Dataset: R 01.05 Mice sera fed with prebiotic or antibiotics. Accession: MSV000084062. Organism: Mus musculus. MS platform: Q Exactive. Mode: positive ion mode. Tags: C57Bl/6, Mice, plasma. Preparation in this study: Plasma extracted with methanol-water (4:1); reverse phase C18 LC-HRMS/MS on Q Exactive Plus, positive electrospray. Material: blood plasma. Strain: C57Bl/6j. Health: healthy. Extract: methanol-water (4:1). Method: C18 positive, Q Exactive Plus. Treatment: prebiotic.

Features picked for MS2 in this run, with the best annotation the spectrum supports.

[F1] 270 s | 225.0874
189.0661:999[C10H9N2O2+ (2 H2O lost)] 161.0714:302[C9H9N2O+ (CH2O2 + H2O lost)] 163.0864:252 146.0609:205[C9H8NO+ (CH5NO3 lost)] 164.0707:180[C9H10NO2+ (CH3NO2 lost)] 190.0500:114[C10H8NO3+ (H2O + NH3 lost)] 172.0400:88[C10H6NO2+ (2 H2O + NH3 lost)] 207.0761:68 208.0606:57[C10H10NO4+ (NH3 lost)] 225.0882:52[C10H13N2O4+ (precursor)] 118.0659:44[C8H8N+]
Likely formula C10H12N2O4 ([M+H]+, ion C10H13N2O4+).

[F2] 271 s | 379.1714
132.0658:999[C5H10NO3+] 379.1713:895[C15H27N2O9+ (precursor)] 160.0607:632[C6H10NO4+] 69.0708:234[C5H9+] 86.0607:198[C4H8NO+] 74.0609:176[C3H8NO+] 246.1339:147[C11H20NO5+] 56.0504:126[C3H6N+] 59.0500:96[C3H7O+] 102.0558:94[C4H8NO2+] 114.0555:90[C5H8NO2+] 88.0400:76[C3H6NO2+] 361.1624:76[C15H25N2O8+ (H2O lost)] 293.0962:53 70.0658:49[C4H8N+] 228.1230:41
Likely formula C15H26N2O9 ([M+H]+, ion C15H27N2O9+).
Ranked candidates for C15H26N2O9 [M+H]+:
CC(C)(O)CCOC(=O)CN(CCN(CC(=O)O)CC(=O)O)CC(=O)O (in silico) 0.17
O=C(O)CN(CCN(CC(=O)O)CC(=O)OCCCCCO)CC(=O)O 0.06
other 0.77

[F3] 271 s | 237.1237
148.1123:999[C10H14N+ (C2H3NO3 lost)] 175.1233:976[C11H15N2+ (CH2O3 lost)] 84.0814:258[C5H10N+] 94.0657:173[C6H8N+] 158.0968:128[C11H12N+ (CH5NO3 lost)] 82.0658:110[C5H8N+] 56.0503:70[C3H6N+] 237.1238:65[C12H17N2O3+ (precursor)] 176.1075:64[C11H14NO+ (CH3NO2 lost)] 96.0813:64[C6H10N+] 120.0812:54[C8H10N+] 219.1127:50
Ion formula C12H17N2O3+; adduct and structure open.

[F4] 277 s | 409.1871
188.0709:999[C11H10NO2+] 205.0975:799[C11H13N2O2+] 146.0602:714[C9H8NO+] 118.0656:159[C8H8N+] 144.0810:150[C10H10N+] 252.0166:62 218.8872:61 197.1326:54[C15H17+]
Ion formula C22H25N4O4+; adduct and structure open.

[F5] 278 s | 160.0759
118.0656:999[C8H8N+ (C2H2O lost)] 160.0760:560[C10H10NO+ (precursor)] 132.0811:438[C9H10N+ (CO lost)] 133.0846:235 130.0652:73[C9H8N+ (CH2O lost)] 132.0662:71 117.0578:64 131.0730:44
Likely formula C10H9NO ([M+H]+, ion C10H10NO+). Class: Indoles and derivatives.
Ranked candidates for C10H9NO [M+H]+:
Indole-3-acetaldehyde, O=CCc1c[nH]c2ccccc12 0.29
other 0.71

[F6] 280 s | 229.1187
72.0816:999[C4H10N+] 84.0451:759[C4H6NO+] 183.1131:752[C9H15N2O2+ (CH2O2 lost)] 118.0865:338[C5H12NO2+] 155.1184:294[C8H15N2O+ (C2H2O3 lost)] 86.0972:268[C5H12N+] 188.0712:158 115.0506:153[C4H7N2O2+] 146.0602:137[C9H8NO+ (CH9NO3 lost)] 116.0712:123[C5H10NO2+] 229.1191:118[C10H17N2O4+ (precursor)] 70.0660:105[C4H8N+] 56.0504:104[C3H6N+] 138.0918:103[C8H12NO+ (C2H5NO3 lost)] 69.0707:100[C5H9+] 55.0552:91[C4H7+] 70.0296:88[C3H4NO+] 58.0660:76[C3H8N+] 118.0657:57[C8H8N+] 95.0859:47[C7H11+] 74.0213:42
Ion formula C10H17N2O4+; adduct and structure open. Class: Carboxylic acids and derivatives.
Ranked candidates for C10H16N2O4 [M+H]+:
Pyroglutamylvaline, CC(C)C(NC(=O)C1CCC(=O)N1)C(=O)O 0.29
3-(3,6-dioxo-5-propan-2-ylpiperazin-2-yl)propanoic acid, CC(C)C1NC(=O)C(CCC(=O)O)NC1=O 0.07
other 0.64

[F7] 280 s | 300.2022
89.0604:999[C4H9O2+ (piece *CCOCCO)] 283.1753:818[C12H27O7+ (NH3 lost)] 133.0863:346[C6H13O3+ (piece *CCOCCOCCO)] 177.1124:102
C12H26O7, seen as [M+NH4]+; assigned to Hexaethylene glycol, OCCOCCOCCOCCOCCOCCO.
Ranked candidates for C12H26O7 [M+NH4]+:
Hexaethylene glycol, OCCOCCOCCOCCOCCOCCO 0.94
other 0.06

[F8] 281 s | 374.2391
357.2121:999[C15H33O9+ (NH3 lost)] 89.0605:798[C4H9O2+] 57.0344:459[C3H5O+] 101.0604:261[C5H9O2+] 133.0862:247[C6H13O3+] 145.0861:167[C7H13O3+] 374.2386:72[C15H36NO9+ (precursor)] 87.0443:63[C4H7O2+] 86.0972:62
Likely formula C15H32O9 ([M+NH4]+, ion C15H36NO9+).
Ranked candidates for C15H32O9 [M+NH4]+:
1,3-bis[2-[2-(2-hydroxyethoxy)ethoxy]ethoxy]propan-2-ol, OCCOCCOCCOCC(O)COCCOCCOCCO 0.32
OCCOCCOCC(COCCOCCO)OCCOCCO 0.07
OCCOCCOCCOCCOCCOCCOCC(O)CO 0.04
other 0.57

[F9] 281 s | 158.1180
112.1126:999[C7H14N+ (CH2O2 lost)] 125.0029:262 95.0862:235[C7H11+ (CH5NO2 lost)] 69.0707:189[C5H9+ (C3H7NO2 lost)] 97.0082:167 106.9925:138 56.0504:120[C3H6N+] 158.1172:84[C8H16NO2+ (precursor)] 74.0245:77[C2H4NO2+ (C6H12 lost)] 67.0551:47[C5H7+ (C3H9NO2 lost)] 70.0660:40[C4H8N+ (C4H8O2 lost)]
Ion formula C8H16NO2+; adduct and structure open. Class: Carboxylic acids and derivatives.
Ranked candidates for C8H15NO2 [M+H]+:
2-aminooct-5-enoic acid, CCC=CCCC(N)C(=O)O 0.28
5-propylpyrrolidine-2-carboxylic acid, CCCC1CCC(C(=O)O)N1 0.04
other 0.68

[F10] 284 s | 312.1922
312.1921:999[C15H26N3O4+ (precursor)] 110.0718:358[C5H8N3+] 266.1870:298[C14H24N3O2+ (CH2O2 lost)] 221.1650:255[C13H21N2O+ (C2H5NO3 lost)] 95.0610:159[C5H7N2+] 248.1759:123[C14H22N3O+ (CH2O2 + H2O lost)] 294.1804:53 55.0553:45[C4H7+] 139.1116:45[C9H15O+] 107.0612:42[C6H7N2+] 133.0764:40[C8H9N2+] 93.0455:39[C5H5N2+] 83.0611:36[C4H7N2+] 67.0548:34[C5H7+] 83.0497:33[C5H7O+] 96.9229:29
Likely formula C15H25N3O4 ([M+H]+, ion C15H26N3O4+).
Ranked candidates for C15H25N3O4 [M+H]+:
CCCCCC1OC(O)CC1n1cnc(CC(N)C(=O)O)c1 0.29
O=C(CCCCCCCCO)NC(Cc1cnc[nH]1)C(=O)O (in silico) 0.04
other 0.67

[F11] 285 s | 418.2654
89.0604:999[C4H9O2+] 401.2387:806[C17H37O10+ (NH3 lost)] 133.0862:322[C6H13O3+] 57.0345:292[C3H5O+] 101.0603:192[C5H9O2+] 418.2646:173[C17H40NO10+ (precursor)] 145.0862:90[C7H13O3+] 87.0447:85[C4H7O2+] 59.0503:63[C3H7O+] 55.0551:50[C4H7+] 362.7010:49
Likely formula C17H36O10 ([M+NH4]+, ion C17H40NO10+). Class: Glycerolipids.
Ranked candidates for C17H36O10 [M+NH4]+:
OCCOCCOCCOCCOCC(O)COCCOCCOCCO (in silico) 0.14
other 0.86

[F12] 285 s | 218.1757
218.1753:999[C11H24NO3+ (precursor)] 200.1651:220[C11H22NO2+ (H2O lost)] 69.0709:140[C5H9+] 182.1546:138[C11H20NO+ (2 H2O lost)] 55.0552:124[C4H7+] 176.9720:81 55.9351:80 62.0608:66[C2H8NO+] 70.0658:59[C4H8N+] 135.9264:58 50.0254:57 86.0977:55[C5H12N+] 63.9464:52 139.9644:51
Ion formula C11H24NO3+; adduct and structure open.
Ranked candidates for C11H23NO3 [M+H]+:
6-(4-hydroxypentylamino)hexanoic acid, CC(O)CCCNCCCCCC(=O)O 0.12
9-(2-hydroxyethylamino)nonanoic acid, O=C(O)CCCCCCCCNCCO 0.07
11-amino-10-hydroxyundecanoic acid, NCC(O)CCCCCCCCC(=O)O 0.04
8-(3-hydroxypropylamino)octanoic acid, O=C(O)CCCCCCCNCCCO 0.03
CCCCCCC(O)CC(=O)NCCO (in silico) 0.03
other 0.71

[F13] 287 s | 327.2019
89.0604:999[C4H9O2+ (piece *CCOCCO)] 133.0863:419[C6H13O3+ (piece *CCOCCOCCO)] 327.2012:396[C14H31O8+ (precursor)] 177.1122:158[C8H17O4+ (piece *CCOCCOCCOCCO)] 68.9222:45 239.1503:44[C10H23O6+ (piece *OCCOCCOCCOCCOCCO)] 87.0448:41[C4H7O2+]
C14H30O8, seen as [M+H]+; assigned to heptaethylene glycol, OCCOCCOCCOCCOCCOCCOCCO.
Ranked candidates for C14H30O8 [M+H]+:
heptaethylene glycol, OCCOCCOCCOCCOCCOCCOCCO 0.96
other 0.04

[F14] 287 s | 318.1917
85.0292:999[C4H5O2+] 318.1915:738[C15H28NO6+ (precursor)] 60.0817:383[C3H10N+] 83.0863:271[C6H11+] 175.0972:251[C8H15O4+] 111.0809:153[C7H11O+] 157.0864:152[C8H13O3+] 55.0552:110[C4H7+] 121.0654:47[C8H9O+] 57.0345:44[C3H5O+] 139.0757:43[C8H11O2+] 69.0709:42[C5H9+]
Fragments are those of a acylcarnitine. Mass fits CAR 8:1;O2, C15H27NO6, as [M+H]+.

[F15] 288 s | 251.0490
147.0555:999[C8H7N2O+] 88.0400:820[C3H6NO2+] 251.0488:658[C11H11N2O3S+ (precursor)] 120.0448:451[C7H6NO+] 58.9960:204[C2H3S+] 164.0165:122[C8H6NOS+ (C3H5NO2 lost)] 178.0321:108[C9H8NOS+ (C2H3NO2 lost)] 205.0429:103 86.9907:78[C3H3OS+]
Likely formula C11H10N2O3S ([M+H]+, ion C11H11N2O3S+).
Ranked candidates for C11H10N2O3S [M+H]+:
O=C(O)C1CSC2(N1)C(=O)Nc1ccccc12 0.26
O=C(O)C1CSC2Nc3ccccc3C(=O)N21 (in silico) 0.09
other 0.65

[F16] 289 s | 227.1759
100.1127:999[C6H14N+] 227.1758:393[C12H23N2O2+ (precursor)] 55.0552:222[C4H7+] 209.1652:162[C12H21N2O+ (H2O lost)] 83.0863:79[C6H11+]
Ion formula C12H23N2O2+; adduct and structure open.

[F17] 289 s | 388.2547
89.0604:999[C4H9O2+ (piece *CCOCCO)] 371.2279:819[C16H35O9+ (NH3 lost)] 133.0863:319[C6H13O3+ (piece *CCOCCOCCO)] 388.2544:276[C16H38NO9+ (precursor)] 177.1122:54[C8H17O4+ (piece *CCOCCOCCOCCO)] 87.0448:51[C4H7O2+]
C16H34O9, seen as [M+NH4]+; assigned to Octaethylene glycol, OCCOCCOCCOCCOCCOCCOCCOCCO.
Ranked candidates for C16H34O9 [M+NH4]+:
Octaethylene glycol, OCCOCCOCCOCCOCCOCCOCCOCCO 0.92
other 0.08

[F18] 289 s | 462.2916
89.0605:999[C4H9O2+] 445.2654:740[C19H41O11+ (NH3 lost)] 462.2911:407[C19H44NO11+ (precursor)] 133.0861:379[C6H13O3+] 57.0343:204[C3H5O+] 101.0602:189[C5H9O2+] 145.0863:98[C7H13O3+] 315.1011:78 212.0737:53 89.9413:51 203.8340:51 59.0501:51[C3H7O+] 348.0748:50 54.0842:46 52.0717:41
Likely formula C19H40O11 ([M+NH4]+, ion C19H44NO11+). Class: Glycerolipids.
Ranked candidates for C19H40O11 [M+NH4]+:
OCCOCCOCCOCCOCC(O)COCCOCCOCCOCCO (in silico) 0.14
OCCOCCOCCOCCOCCOCCOCCOCCOCC(O)CO (in silico) 0.03
other 0.83
